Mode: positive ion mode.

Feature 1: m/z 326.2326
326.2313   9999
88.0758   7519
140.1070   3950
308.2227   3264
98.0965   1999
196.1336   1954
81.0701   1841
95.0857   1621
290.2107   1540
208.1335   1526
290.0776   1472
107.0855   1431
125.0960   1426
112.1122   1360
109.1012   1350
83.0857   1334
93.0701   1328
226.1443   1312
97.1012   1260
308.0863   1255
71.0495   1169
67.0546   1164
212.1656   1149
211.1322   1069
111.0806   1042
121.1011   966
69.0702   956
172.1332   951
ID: Ion C18H32NO4+, likely [M+H]+ of C18H31NO4; structure open. Confidence 0.70. tR 236 s.

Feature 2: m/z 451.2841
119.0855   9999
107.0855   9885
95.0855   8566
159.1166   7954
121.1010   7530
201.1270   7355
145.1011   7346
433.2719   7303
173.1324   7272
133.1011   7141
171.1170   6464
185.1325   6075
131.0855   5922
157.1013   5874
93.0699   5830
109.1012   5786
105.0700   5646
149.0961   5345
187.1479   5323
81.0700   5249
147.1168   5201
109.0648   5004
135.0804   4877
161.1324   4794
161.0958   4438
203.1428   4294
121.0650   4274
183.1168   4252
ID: Tentative composition C29H39O4+. Confidence 0.82. tR 238 s.

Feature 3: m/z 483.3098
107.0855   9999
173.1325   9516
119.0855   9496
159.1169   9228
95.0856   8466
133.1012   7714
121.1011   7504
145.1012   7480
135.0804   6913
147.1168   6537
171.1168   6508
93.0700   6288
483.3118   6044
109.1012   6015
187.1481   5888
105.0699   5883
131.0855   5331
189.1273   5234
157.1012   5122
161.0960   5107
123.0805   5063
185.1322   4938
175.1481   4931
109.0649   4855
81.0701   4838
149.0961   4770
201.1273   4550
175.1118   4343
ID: Ion formula C30H43O5+; adduct and structure open. Confidence 0.99. tR 242 s.

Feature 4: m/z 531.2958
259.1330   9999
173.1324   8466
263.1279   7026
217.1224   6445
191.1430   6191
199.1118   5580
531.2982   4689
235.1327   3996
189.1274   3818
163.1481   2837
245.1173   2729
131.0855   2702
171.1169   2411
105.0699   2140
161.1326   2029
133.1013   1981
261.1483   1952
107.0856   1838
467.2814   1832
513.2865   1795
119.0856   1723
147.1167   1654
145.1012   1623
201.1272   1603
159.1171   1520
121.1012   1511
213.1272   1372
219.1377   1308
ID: Tentative composition C30H43O8+. Confidence 0.73. tR 232 s.

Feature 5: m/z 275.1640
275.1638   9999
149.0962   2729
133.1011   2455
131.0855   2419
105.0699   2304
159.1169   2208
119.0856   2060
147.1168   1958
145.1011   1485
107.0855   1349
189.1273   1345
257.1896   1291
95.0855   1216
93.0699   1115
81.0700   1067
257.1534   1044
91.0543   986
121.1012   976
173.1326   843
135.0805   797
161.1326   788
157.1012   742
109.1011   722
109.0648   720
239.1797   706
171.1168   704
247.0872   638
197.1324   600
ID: Ion formula C17H23O3+; adduct and structure open. Confidence 0.97. tR 238 s.

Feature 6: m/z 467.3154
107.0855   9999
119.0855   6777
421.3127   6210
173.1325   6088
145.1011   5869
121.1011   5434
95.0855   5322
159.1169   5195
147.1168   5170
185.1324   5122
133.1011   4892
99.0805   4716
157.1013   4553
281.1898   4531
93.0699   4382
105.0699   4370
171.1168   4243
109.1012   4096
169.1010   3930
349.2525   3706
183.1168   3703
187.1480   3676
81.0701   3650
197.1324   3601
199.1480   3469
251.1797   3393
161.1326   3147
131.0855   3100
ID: Ion formula C30H43O4+; adduct and structure open. Confidence 1.00. tR 236 s.

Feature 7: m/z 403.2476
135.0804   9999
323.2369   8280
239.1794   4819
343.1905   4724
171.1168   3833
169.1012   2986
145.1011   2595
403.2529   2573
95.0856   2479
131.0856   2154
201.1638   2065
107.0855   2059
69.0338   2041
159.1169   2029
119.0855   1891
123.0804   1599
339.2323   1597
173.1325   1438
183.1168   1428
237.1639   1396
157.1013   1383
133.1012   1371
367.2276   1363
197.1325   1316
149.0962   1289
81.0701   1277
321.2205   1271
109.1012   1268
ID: Assigned ions: 343.1905 C21H27O4+, 323.2369 C23H31O+, 239.1794 C18H23+, 171.1168 C13H15+, 169.1012 C13H13+, 95.0856 C7H11+. Ion C24H35O5+, likely [M+H]+ of C24H34O5; structure open. Confidence 0.82. tR 233 s.

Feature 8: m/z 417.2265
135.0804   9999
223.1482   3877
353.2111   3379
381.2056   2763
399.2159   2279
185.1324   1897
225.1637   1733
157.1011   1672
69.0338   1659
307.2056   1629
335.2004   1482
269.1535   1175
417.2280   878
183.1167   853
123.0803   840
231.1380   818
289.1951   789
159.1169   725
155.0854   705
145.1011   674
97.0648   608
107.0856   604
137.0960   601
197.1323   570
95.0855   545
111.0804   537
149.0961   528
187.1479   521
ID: Fragment formulas: 381.2056 C24H29O4+, 353.2111 C23H29O3+, 223.1482 C17H19+. Tentative composition C24H33O6+. Confidence 0.76. tR 226 s.

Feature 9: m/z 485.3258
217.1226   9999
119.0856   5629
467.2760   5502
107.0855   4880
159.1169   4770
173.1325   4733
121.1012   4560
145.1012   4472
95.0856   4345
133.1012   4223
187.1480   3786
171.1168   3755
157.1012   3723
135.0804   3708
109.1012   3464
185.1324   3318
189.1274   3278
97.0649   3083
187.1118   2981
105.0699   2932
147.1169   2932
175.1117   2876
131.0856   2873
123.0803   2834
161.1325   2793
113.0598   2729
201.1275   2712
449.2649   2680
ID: Ion formula C30H45O5+; adduct and structure open. This ion alone may not settle the call. Confidence 0.94. tR 231 s.

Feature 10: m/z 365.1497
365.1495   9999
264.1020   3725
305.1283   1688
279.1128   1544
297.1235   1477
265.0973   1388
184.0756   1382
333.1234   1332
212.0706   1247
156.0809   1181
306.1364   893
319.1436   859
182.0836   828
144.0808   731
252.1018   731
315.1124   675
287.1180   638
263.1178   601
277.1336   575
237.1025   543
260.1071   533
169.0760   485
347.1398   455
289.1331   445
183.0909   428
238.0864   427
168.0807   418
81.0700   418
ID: Formula only (level 4): ion C21H21N2O4+; adduct uncertain. tR 235 s.

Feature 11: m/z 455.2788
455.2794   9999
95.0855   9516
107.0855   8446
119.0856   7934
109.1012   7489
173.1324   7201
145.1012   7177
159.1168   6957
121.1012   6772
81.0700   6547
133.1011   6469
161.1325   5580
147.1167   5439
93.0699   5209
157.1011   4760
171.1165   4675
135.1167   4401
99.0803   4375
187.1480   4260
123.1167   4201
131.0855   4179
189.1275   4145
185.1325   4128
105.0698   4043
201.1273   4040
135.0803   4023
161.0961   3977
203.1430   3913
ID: Tentative composition C28H39O5+. Confidence 0.90. tR 237 s.

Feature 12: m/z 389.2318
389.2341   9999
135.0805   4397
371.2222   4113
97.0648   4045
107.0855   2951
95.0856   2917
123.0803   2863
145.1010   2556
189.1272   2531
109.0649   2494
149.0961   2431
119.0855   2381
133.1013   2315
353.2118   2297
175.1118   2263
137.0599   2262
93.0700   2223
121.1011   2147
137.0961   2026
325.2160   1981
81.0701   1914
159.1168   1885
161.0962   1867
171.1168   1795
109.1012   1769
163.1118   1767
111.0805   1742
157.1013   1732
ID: Fragment formulas: 371.2222 C23H31O4+, 107.0855 C8H11+, 97.0648 C6H9O+, 95.0856 C7H11+. Ion C23H33O5+, likely [M+H]+ of C23H32O5; structure open. Confidence 0.82. tR 231 s.
Chance of each structure for C23H32O5 [M+H]+: CC1CC2C(C(=O)CC3(C)C2CC(C)C3(O)C(=O)CO)C2(C)CCC(=O)C=C12: 16% | CC1(C)C(=O)C(O)CC2C1=CCC1C2(C)C(=O)CC2(C)C(C=O)C(O)CC12C (in silico): 8% | CCC1CC2C3CCC4=CC(=O)CCC4(C)C3C(O)CC2(C=O)C1C(=O)CO: 7% | CC1CC2C(C(O)CC3(C)C2CC(C)C3C(=O)C(=O)O)C2(C)CCC(=O)C=C12: 7% | something else: 62%

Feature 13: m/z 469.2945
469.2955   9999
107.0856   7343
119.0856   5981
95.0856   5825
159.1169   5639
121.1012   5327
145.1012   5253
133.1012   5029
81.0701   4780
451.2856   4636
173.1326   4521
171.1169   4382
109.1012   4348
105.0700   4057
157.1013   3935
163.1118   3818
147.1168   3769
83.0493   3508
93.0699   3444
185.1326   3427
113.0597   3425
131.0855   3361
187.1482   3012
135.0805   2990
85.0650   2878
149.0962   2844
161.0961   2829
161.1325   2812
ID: Ion formula C29H41O5+; adduct and structure open. Confidence 1.00. tR 232 s.

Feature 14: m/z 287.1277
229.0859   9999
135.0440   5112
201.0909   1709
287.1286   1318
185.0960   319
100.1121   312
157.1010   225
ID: Ion formula C17H19O4+; adduct and structure open. Confidence 0.98. tR 234 s.

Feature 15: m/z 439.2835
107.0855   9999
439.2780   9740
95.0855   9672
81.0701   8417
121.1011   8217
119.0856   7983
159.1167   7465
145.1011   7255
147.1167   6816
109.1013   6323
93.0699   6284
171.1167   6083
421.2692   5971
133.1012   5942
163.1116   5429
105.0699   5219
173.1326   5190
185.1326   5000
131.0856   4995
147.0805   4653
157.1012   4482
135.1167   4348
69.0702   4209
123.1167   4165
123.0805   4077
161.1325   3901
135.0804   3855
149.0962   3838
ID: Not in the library, but it fragments like a known compound (CC1(C(=O)O)CCC2(C)CCC3(C)C(=C2C1)CC(=O)C1C2(C)CCC(=O)C(C)(C)C2CCC13C) offset by -30.0470 = -C2H6. Formula C28H38O4, [M+H]+. The formula is firmer than the structure. tR 234 s.

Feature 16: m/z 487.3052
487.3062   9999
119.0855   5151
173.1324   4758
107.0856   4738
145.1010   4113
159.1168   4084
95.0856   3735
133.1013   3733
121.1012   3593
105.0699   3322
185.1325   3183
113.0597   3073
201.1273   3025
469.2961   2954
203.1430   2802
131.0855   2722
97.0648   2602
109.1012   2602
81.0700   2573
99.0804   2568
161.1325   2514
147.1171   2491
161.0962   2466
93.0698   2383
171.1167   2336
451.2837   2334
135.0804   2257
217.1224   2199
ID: Fragments: 185.1325 C14H17+, 119.0855 C9H11+, 113.0597 C6H9O2+, 107.0856 C8H11+, 105.0699 C8H9+, 95.0856 C7H11+. Ion formula C29H43O6+; adduct and structure open. Confidence 1.00. tR 227 s.

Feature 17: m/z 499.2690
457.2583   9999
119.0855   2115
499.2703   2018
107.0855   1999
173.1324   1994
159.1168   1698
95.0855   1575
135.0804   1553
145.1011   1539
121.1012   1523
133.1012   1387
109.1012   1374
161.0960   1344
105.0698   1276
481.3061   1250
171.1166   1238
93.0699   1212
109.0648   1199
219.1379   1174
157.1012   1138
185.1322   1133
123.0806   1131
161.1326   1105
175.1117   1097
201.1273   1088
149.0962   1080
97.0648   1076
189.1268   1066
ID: Ion formula C29H39O7+; adduct and structure open. Confidence 0.94. tR 239 s.

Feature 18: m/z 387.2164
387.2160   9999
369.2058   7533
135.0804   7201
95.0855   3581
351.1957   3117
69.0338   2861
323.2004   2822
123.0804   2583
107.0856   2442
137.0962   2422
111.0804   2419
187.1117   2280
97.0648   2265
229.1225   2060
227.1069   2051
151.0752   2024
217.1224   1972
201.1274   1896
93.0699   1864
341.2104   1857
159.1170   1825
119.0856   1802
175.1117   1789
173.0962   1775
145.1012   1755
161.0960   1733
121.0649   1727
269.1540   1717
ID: Ion formula C23H31O5+; adduct and structure open. Confidence 1.00. tR 242 s.

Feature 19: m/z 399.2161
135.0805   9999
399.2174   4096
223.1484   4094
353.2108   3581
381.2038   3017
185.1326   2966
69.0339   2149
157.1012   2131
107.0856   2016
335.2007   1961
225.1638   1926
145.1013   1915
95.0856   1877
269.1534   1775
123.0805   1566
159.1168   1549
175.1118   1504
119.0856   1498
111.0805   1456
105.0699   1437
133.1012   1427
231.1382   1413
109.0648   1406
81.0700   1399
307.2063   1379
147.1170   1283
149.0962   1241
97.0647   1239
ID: Main product ions: 353.2108 C23H29O3+, 223.1484 C17H19+, 185.1326 C14H17+, 69.0339 C4H5O+. Tentative composition C24H31O5+. Confidence 0.87. tR 228 s.

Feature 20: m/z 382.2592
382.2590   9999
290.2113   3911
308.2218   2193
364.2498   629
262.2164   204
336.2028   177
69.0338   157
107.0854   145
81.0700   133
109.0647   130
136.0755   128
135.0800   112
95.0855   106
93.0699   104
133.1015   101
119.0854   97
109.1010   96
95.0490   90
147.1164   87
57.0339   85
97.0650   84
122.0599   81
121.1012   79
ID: Assigned ions: 308.2218 C18H30NO3+, 290.2113 C18H28NO2+, 262.2164 C17H28NO+, 69.0338 C4H5O+. Ion C21H36NO5+, likely [M+H]+ of C21H35NO5; structure open. Confidence 0.74. tR 227 s.

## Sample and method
Source given for the study: environmental samples
Mass spectrometer: Q Exactive
Preparation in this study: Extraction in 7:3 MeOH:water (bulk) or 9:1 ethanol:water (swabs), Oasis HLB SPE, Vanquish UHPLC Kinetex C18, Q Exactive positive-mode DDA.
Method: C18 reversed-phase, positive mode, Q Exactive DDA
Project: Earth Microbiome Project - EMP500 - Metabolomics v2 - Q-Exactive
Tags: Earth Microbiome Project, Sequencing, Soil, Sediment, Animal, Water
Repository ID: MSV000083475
